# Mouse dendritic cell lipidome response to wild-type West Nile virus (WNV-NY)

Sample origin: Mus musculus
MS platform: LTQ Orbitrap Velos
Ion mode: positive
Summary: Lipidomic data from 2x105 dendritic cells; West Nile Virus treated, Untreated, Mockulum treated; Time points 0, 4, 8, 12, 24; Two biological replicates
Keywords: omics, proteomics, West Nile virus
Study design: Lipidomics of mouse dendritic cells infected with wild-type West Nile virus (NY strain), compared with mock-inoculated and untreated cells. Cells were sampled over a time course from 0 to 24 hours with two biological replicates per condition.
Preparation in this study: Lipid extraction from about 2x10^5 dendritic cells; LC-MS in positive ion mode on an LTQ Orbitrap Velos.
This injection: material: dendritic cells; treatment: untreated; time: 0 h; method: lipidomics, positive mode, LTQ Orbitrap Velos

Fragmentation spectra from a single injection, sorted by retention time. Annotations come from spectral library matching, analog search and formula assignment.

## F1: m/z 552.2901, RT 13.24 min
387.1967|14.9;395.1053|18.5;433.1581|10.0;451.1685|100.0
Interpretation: No confident match or formula.

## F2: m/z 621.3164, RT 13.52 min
147.1179|24.7 C11H15+;215.1446|25.6 C15H19O+;223.0536|45.8 C11H12O3P+;271.2077|43.4 C19H27O+;279.1166|41.9 C15H20O3P+;377.0943|16.3 C15H23O7P2+;433.1576|86.5 C19H31O7P2+;453.1264|28.2 C21H27O7P2+;509.1892|32.6 C25H35O7P2+;621.3148|100.0 precursor
Interpretation: Ion C33H51O7P2+, likely [M+H]+ of C33H50O7P2; structure open.
Chance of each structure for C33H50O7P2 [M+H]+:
  0.30 CC(C)(C)c1ccc(OP2OCC3(CO2)COP(=O)(Oc2ccc(C(C)(C)C)cc2C(C)(C)C)OC3)c(C(C)(C)C)c1
  0.04 CC(C)(C)c1ccc(OP2(=O)OCC3(CO2)COP(=O)(c2ccc(C(C)(C)C)cc2C(C)(C)C)OC3)c(C(C)(C)C)c1 (in silico)
  0.66 none of these

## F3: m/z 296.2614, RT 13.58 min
95.0865|22.6 C7H11+;99.0814|23.2 C6H11O+;109.1022|14.1 C8H13+;147.1182|42.9 C11H15+;165.1290|12.1 C11H17O+;181.1602|10.9 C12H21O+;243.2129|22.9 C18H27+ (loss of 2 H2O + NH3);261.2236|28.6 C18H29O+ (loss of H2O + NH3);279.2346|100.0 C18H31O2+ (loss of NH3);296.2610|18.1 precursor
Interpretation: Ion formula C18H34NO2+; adduct and structure open.

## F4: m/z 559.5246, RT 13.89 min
263.2393|5.8 C18H31O+;399.3654|7.3 C28H47O+;402.3761|15.5 C27H48NO+;416.3921|52.0 C28H50NO+;430.4083|23.2 C29H52NO+;507.4601|7.9;524.4875|42.7 C36H62NO+ (loss of H2O + NH3);525.4715|37.0;542.4979|100.0 C36H64NO2+ (loss of NH3);559.5243|25.5 precursor
Interpretation: Ion formula probably C36H67N2O2+.

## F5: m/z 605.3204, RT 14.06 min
159.0817|16.0 C11H11O+;213.1654|14.0 C16H21+;215.1446|27.7 C15H19O+;223.0534|20.9 C11H12O3P+;243.1762|12.1 C17H23O+;271.2075|84.4 C19H27O+;279.1165|100.0 C15H20O3P+;297.1273|15.2;335.1796|77.2 C19H28O3P+;605.3198|69.4 precursor
Interpretation: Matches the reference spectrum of Bis (2,4-di-tert-butylphenyl) pentaerythritol diphosphite. Formula C33H50O6P2, ion [M+H]+, structure CC(C)(C)c1ccc(OP2OCC3(CO2)COP(Oc2ccc(C(C)(C)C)cc2C(C)(C)C)OC3)c(C(C)(C)C)c1.

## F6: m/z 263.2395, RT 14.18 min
95.0864|11.0 C7H11+;109.1022|11.5 C8H13+;121.1023|3.4 C9H13+;123.1179|7.8 C9H15+;133.1024|3.1 C10H13+;135.1179|3.0 C10H15+;137.1336|3.7 C10H17+;149.1337|2.9 C11H17+;245.2287|17.8 C18H29+ (loss of H2O);263.2392|100.0 precursor
Interpretation: Ion formula C18H31O+; adduct and structure open.

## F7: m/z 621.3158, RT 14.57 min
215.1448|9.0 C15H19O+;223.0536|9.5 C11H12O3P+;271.2078|18.0 C19H27O+;279.1167|14.9 C15H20O3P+;335.1797|15.2 C19H28O3P+;433.1575|22.8 C19H31O7P2+;453.1265|10.5 C21H27O7P2+;509.1891|26.5 C25H35O7P2+;565.2504|4.3 C29H43O7P2+ (loss of C4H8);621.3147|100.0 precursor
Interpretation: Ion C33H51O7P2+, likely [M+H]+ of C33H50O7P2; structure open. Class: Benzene and substituted derivatives.
Chance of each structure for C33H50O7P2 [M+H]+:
  0.30 CC(C)(C)c1ccc(OP2OCC3(CO2)COP(=O)(Oc2ccc(C(C)(C)C)cc2C(C)(C)C)OC3)c(C(C)(C)C)c1
  0.04 CC(C)(C)c1ccc(OP2(=O)OCC3(CO2)COP(=O)(c2ccc(C(C)(C)C)cc2C(C)(C)C)OC3)c(C(C)(C)C)c1 (in silico)
  0.66 none of these

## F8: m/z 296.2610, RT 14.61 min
95.0864|13.3 C7H11+;109.1021|25.8 C8H13+;119.0866|11.0 C9H11+;127.1128|61.0 C8H15O+;135.1179|27.1 C10H15+;153.1286|13.7 C10H17O+;169.1236|22.6 C10H17O2+;261.2235|22.7 C18H29O+ (loss of H2O + NH3);279.2343|100.0 C18H31O2+ (loss of NH3);296.2608|20.0 precursor
Interpretation: Ion formula C18H34NO2+; adduct and structure open.

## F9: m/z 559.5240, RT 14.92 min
402.3755|11.9 C27H48NO+;413.3814|10.6 C29H49O+;416.3918|55.3 C28H50NO+;430.4080|51.9 C29H52NO+;444.4246|15.1 C30H54NO+;507.4598|16.8;524.4874|69.0 C36H62NO+ (loss of H2O + NH3);525.4710|42.9;542.4975|100.0 C36H64NO2+ (loss of NH3);559.5239|29.3 precursor
Interpretation: Ion formula probably C36H67N2O2+.

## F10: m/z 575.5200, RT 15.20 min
109.1021|12.8 C8H13+;123.1175|10.8 C9H15+;245.2289|26.4 C18H29+;261.2226|25.8 C18H29O+;263.2384|29.7 C18H31O+;279.2340|100.0 C18H31O2+;280.2666|33.2 C18H34NO+;296.2605|91.3 C18H34NO2+;540.4822|13.6 C36H62NO2+ (loss of H2O + NH3);575.5151|32.2 precursor
Interpretation: Ion formula probably C36H67N2O3+.

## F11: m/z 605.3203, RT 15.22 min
159.0816|12.8 C11H11O+;213.1655|11.3 C16H21+;215.1447|30.6 C15H19O+;223.0534|20.0 C11H12O3P+;243.1762|10.8 C17H23O+;271.2077|77.1 C19H27O+;279.1166|100.0 C15H20O3P+;297.1274|15.3;335.1798|66.6 C19H28O3P+;605.3200|53.8 precursor
Interpretation: [M+H]+ of Bis (2,4-di-tert-butylphenyl) pentaerythritol diphosphite (C33H50O6P2); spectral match. CC(C)(C)c1ccc(OP2OCC3(CO2)COP(Oc2ccc(C(C)(C)C)cc2C(C)(C)C)OC3)c(C(C)(C)C)c1

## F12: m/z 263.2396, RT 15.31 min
95.0865|11.2 C7H11+;109.1022|10.6 C8H13+;121.1023|3.4 C9H13+;123.1180|7.2 C9H15+;133.1024|3.1 C10H13+;135.1180|3.4 C10H15+;137.1337|3.5 C10H17+;149.1338|3.3 C11H17+;245.2288|17.2 C18H29+ (loss of H2O);263.2393|100.0 precursor
Interpretation: Ion formula C18H31O+; adduct and structure open.

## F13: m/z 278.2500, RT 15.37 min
95.0863|7.5 C7H11+;109.1021|4.9 C8H13+;123.1178|5.4 C9H15+;137.1335|8.2 C10H17+;149.1336|8.7 C11H17+;151.1492|6.2 C11H19+;163.1495|9.1 C12H19+;243.2126|18.5 C18H27+ (loss of H2O + NH3);261.2234|62.8 C18H29O+ (loss of NH3);278.2501|100.0 precursor
Interpretation: Ion formula C18H32NO+; adduct and structure open.

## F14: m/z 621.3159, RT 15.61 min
215.1450|9.5 C15H19O+;223.0538|10.9 C11H12O3P+;271.2081|23.2 C19H27O+;279.1170|18.5 C15H20O3P+;335.1801|15.3 C19H28O3P+;433.1579|23.4 C19H31O7P2+;453.1270|12.4 C21H27O7P2+;509.1896|31.1 C25H35O7P2+;565.2543|5.3 C29H43O7P2+ (loss of C4H8);621.3157|100.0 precursor
Interpretation: Ion C33H51O7P2+, likely [M+H]+ of C33H50O7P2; structure open. Class: Benzene and substituted derivatives.
Chance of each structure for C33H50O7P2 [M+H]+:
  0.30 CC(C)(C)c1ccc(OP2OCC3(CO2)COP(=O)(Oc2ccc(C(C)(C)C)cc2C(C)(C)C)OC3)c(C(C)(C)C)c1
  0.04 CC(C)(C)c1ccc(OP2(=O)OCC3(CO2)COP(=O)(c2ccc(C(C)(C)C)cc2C(C)(C)C)OC3)c(C(C)(C)C)c1 (in silico)
  0.66 none of these

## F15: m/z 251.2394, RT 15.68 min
95.0865|19.3 C7H11+;109.1022|10.9 C8H13+;121.1022|8.1 C9H13+;123.1179|5.4 C9H15+;135.1180|6.3 C10H15+;141.1286|10.1 C9H17O+;151.1494|5.2 C11H19+;169.1601|63.8 C11H21O+ (loss of C6H10);233.2286|5.4 C17H29+ (loss of H2O);251.2392|100.0 precursor
Interpretation: Ion formula C17H31O+; adduct and structure open.

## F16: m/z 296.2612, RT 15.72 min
121.1022|41.9 C9H13+;123.0815|13.4 C8H11O+;123.1179|25.9 C9H15+;139.1129|11.3 C9H15O+;141.1285|100.0 C9H17O+;183.1395|23.7 C11H19O2+;251.2391|19.0 C17H31O+ (loss of CH3NO);261.2235|26.0 C18H29O+ (loss of H2O + NH3);279.2343|88.2 C18H31O2+ (loss of NH3);296.2607|32.0 precursor
Interpretation: Ion formula C18H34NO2+; adduct and structure open.

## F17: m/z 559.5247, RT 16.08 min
413.3802|17.9 C29H49O+;416.3918|47.9 C28H50NO+;430.4077|98.8 C29H52NO+;444.4238|25.7 C30H54NO+;503.1613|8.6;507.4599|19.6;524.4871|100.0 C36H62NO+ (loss of H2O + NH3);525.4709|50.3;542.4973|97.5 C36H64NO2+ (loss of NH3);559.5239|39.5 precursor
Interpretation: Ion formula probably C36H67N2O2+.

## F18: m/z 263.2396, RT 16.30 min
95.0864|10.7 C7H11+;109.1022|10.5 C8H13+;121.1022|3.4 C9H13+;123.1179|7.4 C9H15+;135.1180|3.1 C10H15+;137.1336|3.8 C10H17+;149.1337|3.3 C11H17+;163.1496|2.9 C12H19+;245.2287|17.3 C18H29+ (loss of H2O);263.2392|100.0 precursor
Interpretation: Ion formula C18H31O+; adduct and structure open. Class: Fatty Acyls.

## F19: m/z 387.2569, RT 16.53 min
259.1712|12.5 C17H23O2+;261.1869|43.5 C17H25O2+;273.1871|15.6 C18H25O2+;295.2443|10.1 C22H31+ (loss of C2H4O4);297.2599|5.8 C22H33+ (loss of C2H2O4);331.1333|3.2;341.2503|61.0 C23H33O2+ (loss of CH2O2);343.2656|21.5 C23H35O2+ (loss of CO2);369.2457|3.8 C24H33O3+ (loss of H2O);387.2562|100.0 precursor
Interpretation: Ion formula C24H35O4+; adduct and structure open.

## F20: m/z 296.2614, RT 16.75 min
95.0865|18.6 C7H11+;109.1022|17.6 C8H13+;121.1023|24.5 C9H13+;135.1181|21.2 C10H15+;141.1286|19.4 C9H17O+;153.1288|26.1 C10H17O+;233.2286|35.2 C17H29+ (loss of CH5NO2);261.2238|35.9 C18H29O+ (loss of H2O + NH3);279.2346|100.0 C18H31O2+ (loss of NH3);296.2611|27.1 precursor
Interpretation: Ion formula C18H34NO2+; adduct and structure open.

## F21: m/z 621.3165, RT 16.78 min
215.1449|9.9 C15H19O+;223.0538|10.1 C11H12O3P+;271.2080|19.1 C19H27O+;279.1168|17.4 C15H20O3P+;335.1799|15.0 C19H28O3P+;433.1579|22.5 C19H31O7P2+;453.1266|12.8 C21H27O7P2+;509.1895|32.4 C25H35O7P2+;565.2522|5.3 C29H43O7P2+ (loss of C4H8);621.3154|100.0 precursor
Interpretation: Ion C33H51O7P2+, likely [M+H]+ of C33H50O7P2; structure open.
Chance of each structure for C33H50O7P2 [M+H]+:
  0.30 CC(C)(C)c1ccc(OP2OCC3(CO2)COP(=O)(Oc2ccc(C(C)(C)C)cc2C(C)(C)C)OC3)c(C(C)(C)C)c1
  0.04 CC(C)(C)c1ccc(OP2(=O)OCC3(CO2)COP(=O)(c2ccc(C(C)(C)C)cc2C(C)(C)C)OC3)c(C(C)(C)C)c1 (in silico)
  0.66 none of these

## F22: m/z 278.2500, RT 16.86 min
95.0863|6.2 C7H11+;109.1022|5.1 C8H13+;137.1336|6.3 C10H17+;149.1337|5.9 C11H17+;151.1494|3.7 C11H19+;163.1496|6.8 C12H19+;177.1651|4.1 C13H21+;243.2127|15.5 C18H27+ (loss of H2O + NH3);261.2234|45.5 C18H29O+ (loss of NH3);278.2502|100.0 precursor
Interpretation: Ion formula C18H32NO+; adduct and structure open.

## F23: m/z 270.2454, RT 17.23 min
95.0864|4.1 C7H11+;217.1970|11.9 C16H25+ (loss of 2 H2O + NH3);225.2231|100.0 C15H29O+ (loss of CH3NO);235.2076|10.3 C16H27O+ (loss of H2O + NH3);253.2185|41.3 C16H29O2+ (loss of NH3);270.2444|8.0 precursor
Interpretation: Ion formula C16H32NO2+; adduct and structure open.

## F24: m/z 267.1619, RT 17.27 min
179.1448|100.0 C12H19O+ (loss of C3H4O3);239.1666|18.9 C14H23O3+ (loss of CO);267.1615|77.8 precursor
Interpretation: Ion formula C15H23O4+; adduct and structure open.

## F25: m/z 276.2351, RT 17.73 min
105.0709|16.7 C8H9+;133.1024|22.3 C10H13+;147.1182|50.7 C11H15+;159.1183|27.2 C12H15+;173.1342|53.2 C13H17+;185.1342|22.6;199.1499|28.7 C15H19+ (loss of C3H11NO);241.1974|100.0 C18H25+ (loss of H2O + NH3);259.2080|72.4 C18H27O+ (loss of NH3);276.2348|74.1 precursor
Interpretation: Ion formula C18H30NO+; adduct and structure open.

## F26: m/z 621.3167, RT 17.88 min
215.1448|9.9 C15H19O+;223.0536|11.1 C11H12O3P+;271.2078|19.4 C19H27O+;279.1167|18.9 C15H20O3P+;335.1796|14.3 C19H28O3P+;433.1575|22.3 C19H31O7P2+;453.1262|12.5 C21H27O7P2+;509.1893|33.6 C25H35O7P2+;565.2524|5.0 C29H43O7P2+ (loss of C4H8);621.3151|100.0 precursor
Interpretation: Ion C33H51O7P2+, likely [M+H]+ of C33H50O7P2; structure open. Class: Benzene and substituted derivatives.
Chance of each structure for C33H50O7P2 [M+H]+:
  0.30 CC(C)(C)c1ccc(OP2OCC3(CO2)COP(=O)(Oc2ccc(C(C)(C)C)cc2C(C)(C)C)OC3)c(C(C)(C)C)c1
  0.04 CC(C)(C)c1ccc(OP2(=O)OCC3(CO2)COP(=O)(c2ccc(C(C)(C)C)cc2C(C)(C)C)OC3)c(C(C)(C)C)c1 (in silico)
  0.66 none of these

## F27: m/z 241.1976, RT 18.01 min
117.0708|2.0 C9H9+;131.0866|6.3 C10H11+;143.0866|2.0 C11H11+ (loss of C7H14);147.1179|1.9 C11H15+ (loss of C7H10);159.1181|3.0 C12H15+ (loss of C6H10);171.1182|3.1 C13H15+ (loss of C5H10);173.1339|23.8 C13H17+ (loss of C5H8);185.1339|10.7 C14H17+ (loss of C4H8);199.1496|12.5 C15H19+ (loss of C3H6);241.1969|100.0 precursor
Interpretation: Ion formula C18H25+; adduct and structure open.

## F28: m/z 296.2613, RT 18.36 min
109.1022|18.4 C8H13+;121.1023|32.1 C9H13+;123.1180|17.7 C9H15+;127.1129|29.2 C8H15O+;135.1180|22.3 C10H15+;141.1286|44.4 C9H17O+;233.2285|27.1 C17H29+ (loss of CH5NO2);261.2236|34.4 C18H29O+ (loss of H2O + NH3);279.2346|100.0 C18H31O2+ (loss of NH3);296.2610|28.1 precursor
Interpretation: Ion formula C18H34NO2+; adduct and structure open.

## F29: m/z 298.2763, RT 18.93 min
97.1021|54.8 C7H13+;109.1021|28.7 C8H13+;111.1179|40.2 C8H15+;123.1180|42.3 C9H15+;141.1286|100.0 C9H17O+;245.2286|62.7 C18H29+ (loss of 2 H2O + NH3);253.2549|92.5 C17H33O+ (loss of CH3NO);263.2392|61.2 C18H31O+ (loss of H2O + NH3);281.2499|61.3 C18H33O2+ (loss of NH3);298.2768|40.4 precursor
Interpretation: Ion formula C18H36NO2+; adduct and structure open.

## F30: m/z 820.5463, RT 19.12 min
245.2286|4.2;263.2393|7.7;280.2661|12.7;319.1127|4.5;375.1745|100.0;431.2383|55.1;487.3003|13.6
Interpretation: No confident match or formula.

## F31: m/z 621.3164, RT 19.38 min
215.1447|10.1 C15H19O+;223.0537|11.4 C11H12O3P+;271.2078|22.4 C19H27O+;279.1166|19.2 C15H20O3P+;335.1797|15.8 C19H28O3P+;433.1577|22.2 C19H31O7P2+;453.1262|13.2 C21H27O7P2+;509.1893|33.0 C25H35O7P2+;565.2531|5.0 C29H43O7P2+ (loss of C4H8);621.3152|100.0 precursor
Interpretation: Ion C33H51O7P2+, likely [M+H]+ of C33H50O7P2; structure open.
Chance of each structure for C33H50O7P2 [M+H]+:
  0.30 CC(C)(C)c1ccc(OP2OCC3(CO2)COP(=O)(Oc2ccc(C(C)(C)C)cc2C(C)(C)C)OC3)c(C(C)(C)C)c1
  0.04 CC(C)(C)c1ccc(OP2(=O)OCC3(CO2)COP(=O)(c2ccc(C(C)(C)C)cc2C(C)(C)C)OC3)c(C(C)(C)C)c1 (in silico)
  0.66 none of these

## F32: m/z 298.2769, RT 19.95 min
95.0864|55.1 C7H11+;97.1021|56.9 C7H13+;109.1021|45.0 C8H13+;141.1285|43.9 C9H17O+;155.1443|76.1 C10H19O+;245.2286|87.4 C18H29+ (loss of 2 H2O + NH3);253.2549|76.3 C17H33O+ (loss of CH3NO);263.2392|100.0 C18H31O+ (loss of H2O + NH3);281.2499|80.1 C18H33O2+ (loss of NH3);298.2768|48.0 precursor
Interpretation: Ion formula C18H36NO2+; adduct and structure open.

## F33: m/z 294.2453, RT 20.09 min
151.1130|6.8 C10H15O+;165.1289|12.2 C11H17O+;221.1555|4.1 C14H21O2+ (loss of C4H11N);277.2185|100.0 C18H29O2+ (loss of NH3);294.2452|35.0 precursor
Interpretation: Ion formula C18H32NO2+; adduct and structure open.

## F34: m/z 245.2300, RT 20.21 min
119.0867|4.6 C9H11+;121.1023|4.0 C9H13+;133.1025|9.2 C10H13+;147.1182|9.2 C11H15+ (loss of C7H14);161.1341|10.3 C12H17+ (loss of C6H12);163.1497|5.0 C12H19+ (loss of C6H10);175.1497|7.6 C13H19+ (loss of C5H10);182.0743|5.2;189.1655|4.5 C14H21+ (loss of C4H8);245.2288|100.0 precursor
Interpretation: Ion formula C18H29+; adduct and structure open.
Chance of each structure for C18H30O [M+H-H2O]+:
  0.26 octadeca-7,9,12,15-tetraen-6-ol, CCC=CCC=CCC=CC=CC(O)CCCCC
  0.06 octadeca-3,6,10,12-tetraen-9-ol, CCC=CCC=CCC(O)C=CC=CCCCCC
  0.04 octadeca-4,6,9,12-tetraen-3-ol, CCCCCC=CCC=CCC=CC=CC(O)CC
  0.64 none of these

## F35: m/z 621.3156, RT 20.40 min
215.1449|11.1 C15H19O+;223.0537|12.2 C11H12O3P+;271.2080|22.2 C19H27O+;279.1169|21.0 C15H20O3P+;335.1801|15.9 C19H28O3P+;433.1579|21.7 C19H31O7P2+;453.1269|14.3 C21H27O7P2+;509.1900|35.1 C25H35O7P2+;565.2640|4.3;621.3157|100.0 precursor
Interpretation: Ion C33H51O7P2+, likely [M+H]+ of C33H50O7P2; structure open.
Chance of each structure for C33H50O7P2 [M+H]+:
  0.30 CC(C)(C)c1ccc(OP2OCC3(CO2)COP(=O)(Oc2ccc(C(C)(C)C)cc2C(C)(C)C)OC3)c(C(C)(C)C)c1
  0.04 CC(C)(C)c1ccc(OP2(=O)OCC3(CO2)COP(=O)(c2ccc(C(C)(C)C)cc2C(C)(C)C)OC3)c(C(C)(C)C)c1 (in silico)
  0.66 none of these

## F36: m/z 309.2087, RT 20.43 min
115.0399|21.4 C5H7O3+;175.1132|21.6 C12H15O+;179.1080|17.5 C11H15O2+;193.1238|68.2 C12H17O2+;221.1191|51.5 C13H17O3+ (loss of C5H12O);249.1870|64.8 C16H25O2+ (loss of C2H4O2);253.1456|29.8 C14H21O4+ (loss of C4H8);277.1820|100.0 C17H25O3+ (loss of CH4O);281.2134|29.2 C17H29O3+ (loss of CO);309.2080|63.1 precursor
Interpretation: Ion formula C18H29O4+; adduct and structure open.

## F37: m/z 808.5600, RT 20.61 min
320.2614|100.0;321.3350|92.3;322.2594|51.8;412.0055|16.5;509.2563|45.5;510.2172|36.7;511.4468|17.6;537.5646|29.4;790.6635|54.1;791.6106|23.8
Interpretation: Unassigned.

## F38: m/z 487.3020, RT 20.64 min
319.1123|15.6 C17H20O4P+;375.1757|100.0 C21H28O4P+;431.2386|17.9 C25H36O4P+ (loss of C4H8)
Interpretation: Ion C29H44O4P+, likely [M+H]+ of C29H43O4P; structure open. Class: Organic phosphoric acids and derivatives.
Chance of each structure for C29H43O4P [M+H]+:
  0.53 CC(C)(C)c1cc2c(c(C(C)(C)C)c1)OP(=O)(O)Oc1c(cc(C(C)(C)C)cc1C(C)(C)C)C2
  0.04 CC(C)(C)c1ccc2c(C(C)(C)C)c1Cc1c(C(C)(C)C)ccc(c1C(C)(C)C)OP(=O)(O)O2
  0.04 COP1(=O)Oc2c(cc(C(C)(C)C)cc2C(C)(C)C)-c2cc(C(C)(C)C)cc(C(C)(C)C)c2O1
  0.04 CC(C)(C)c1cc2c(c(C(C)(C)C)c1)Cc1c(cc(C(C)(C)C)cc1C(C)(C)C)OP(=O)(O)O2
  0.35 none of these
